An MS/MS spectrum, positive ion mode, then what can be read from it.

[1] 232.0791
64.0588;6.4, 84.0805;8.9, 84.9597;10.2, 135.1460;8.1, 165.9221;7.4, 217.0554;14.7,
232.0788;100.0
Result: No confident match or formula. It comes off at 157 s.

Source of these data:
Organism or sample type: Rattus norvegicus
MS platform: Q Exactive
Study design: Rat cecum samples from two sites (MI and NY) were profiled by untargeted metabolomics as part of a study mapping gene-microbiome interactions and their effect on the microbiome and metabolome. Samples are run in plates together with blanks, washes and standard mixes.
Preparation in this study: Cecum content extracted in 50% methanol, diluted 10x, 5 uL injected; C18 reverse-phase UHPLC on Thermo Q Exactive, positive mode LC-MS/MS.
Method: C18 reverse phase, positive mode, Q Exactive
Setting: site MI
Material: cecum
Extract: 50% MeOH
Study: CMI - SEED - Cecum Metabolomics
Repository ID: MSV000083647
